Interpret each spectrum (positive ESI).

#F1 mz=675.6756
{"peak_list": [[97.102, 44, "C7H13+"], [109.102, 31], [111.118, 33], [114.092, 30], [121.103, 32], [128.108, 37], [135.118, 43, "C10H15+"], [142.124, 34], [149.133, 41, "C11H17+"], [163.150, 35], [170.155, 32], [212.202, 31], [303.305, 143, "C22H39+"], [304.310, 32], [321.316, 272, "C22H41O+"], [322.319, 58], [338.342, 999, "C22H44NO+"], [339.346, 234]]}
ID: Ion formula C44H87N2O2+; adduct and structure open. Likely class: Fatty Acyls. (p = 0.99). RT 552 s.

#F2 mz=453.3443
{"peak_list": [[83.087, 119], [100.113, 365, "C6H14N+"], [128.071, 108, "C6H10NO2+"], [182.155, 535, "C11H20NO+"], [209.167, 379, "C12H21N2O+"], [210.150, 999, "C12H20NO2+"], [211.154, 93], [213.183, 103], [226.191, 242, "C12H24N3O+"], [227.176, 289, "C12H23N2O2+"], [276.730, 110], [326.282, 311], [336.227, 194, "C18H30N3O3+"], [337.215, 98, "C18H29N2O4+"], [343.308, 409, "C18H39N4O2+"], [344.313, 99], [389.815, 84], [453.345, 186, "C24H45N4O4+ precursor"]]}
ID: Ion formula C24H45N4O4+; adduct and structure open. Likely class: Lactams. (p = 1.00). RT 240 s.

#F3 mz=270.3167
{"peak_list": [[85.104, 11], [95.086, 21], [102.128, 30, "C6H16N+"], [121.101, 12], [184.210, 28], [186.222, 310, "C12H28N+"], [187.223, 39], [254.248, 14], [270.316, 999, "C18H40N+ precursor"]]}
ID: Ion formula C18H40N+; adduct and structure open. Likely class: Organonitrogen compounds. (p = 1.00). RT 373 s.

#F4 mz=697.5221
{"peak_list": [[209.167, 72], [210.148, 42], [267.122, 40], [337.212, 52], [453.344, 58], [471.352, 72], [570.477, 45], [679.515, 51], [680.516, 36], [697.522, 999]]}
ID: No annotation. RT 206 s.

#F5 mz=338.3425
{"peak_list": [[83.087, 855, "C6H11+"], [93.071, 443, "C7H9+"], [95.087, 672, "C7H11+"], [97.066, 478, "C6H9O+"], [97.102, 999, "C7H13+"], [100.077, 478, "C5H10NO+"], [107.087, 566, "C8H11+"], [109.102, 468, "C8H13+"], [111.082, 482, "C7H11O+"], [111.118, 425, "C8H15+"], [114.093, 502, "C6H12NO+"], [121.102, 649, "C9H13+"], [128.108, 415, "C7H14NO+"], [135.118, 970, "C10H15+"], [149.133, 676, "C11H17+"], [303.305, 488, "C22H39+"], [321.316, 468, "C22H41O+"], [338.342, 806, "C22H44NO+ precursor"]]}
ID: Ion formula C22H44NO+; adduct and structure open. Likely class: Fatty Acyls. (p = 1.00). RT 552 s.

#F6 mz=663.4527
{"peak_list": [[132.986, 32], [137.061, 33], [158.965, 39], [197.077, 33], [216.925, 38], [226.953, 47], [383.142, 75, "C22H24O4P+"], [439.203, 358, "C26H32O4P+"], [440.209, 95], [495.265, 999, "C30H40O4P+"], [496.269, 260], [497.275, 47], [551.326, 616, "C34H48O4P+"], [552.332, 196], [553.334, 38], [607.391, 364, "C38H56O4P+"], [608.391, 138], [663.454, 152, "C42H64O4P+ precursor"]]}
ID: Tris(2,4-di-tert-butylphenyl)phosphate, C42H63O4P, [M+H]+, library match (level 2). SMILES CC(C)(C)c1ccc(OP(=O)(Oc2ccc(C(C)(C)C)cc2C(C)(C)C)Oc2ccc(C(C)(C)C)cc2C(C)(C)C)c(C(C)(C)C)c1. Class: Organic phosphoric acids and derivatives. RT 675 s.

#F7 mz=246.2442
{"peak_list": [[88.077, 110], [102.092, 59], [106.088, 64], [143.088, 42], [184.208, 31, "C12H26N+"], [202.218, 65, "C12H28NO+"], [228.234, 125, "C14H30NO+"], [229.235, 21], [246.244, 999, "C14H32NO2+ precursor"]]}
ID: Ion formula C14H32NO2+; adduct and structure open. Likely class: Fatty Acyls. (p = 1.00). RT 273 s.

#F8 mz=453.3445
{"peak_list": [[100.113, 286, "C6H14N+"], [128.072, 37, "C6H10NO2+"], [139.089, 34], [182.155, 204, "C11H20NO+"], [183.158, 37], [209.166, 366, "C12H21N2O+"], [210.151, 481, "C12H20NO2+"], [211.153, 69], [226.193, 172], [227.176, 77, "C12H23N2O2+"], [228.163, 38], [326.282, 206, "C18H36N3O2+"], [327.286, 55], [336.229, 147, "C18H30N3O3+"], [337.228, 35], [435.334, 379, "C24H43N4O3+"], [436.339, 136], [453.345, 999, "C24H45N4O4+ precursor"]]}
ID: Ion formula C24H45N4O4+; adduct and structure open. Likely class: Lactams. (p = 1.00). RT 203 s.

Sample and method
Source given for the study: fish gut microbiome
MS platform: maXis
Run details: method: maXis LC-MS/MS; material: gut microbiome culture with seaweed
Data set: Seaweed Digestion Cultures
Tags: fish, seaweed, metabolomics
Accession: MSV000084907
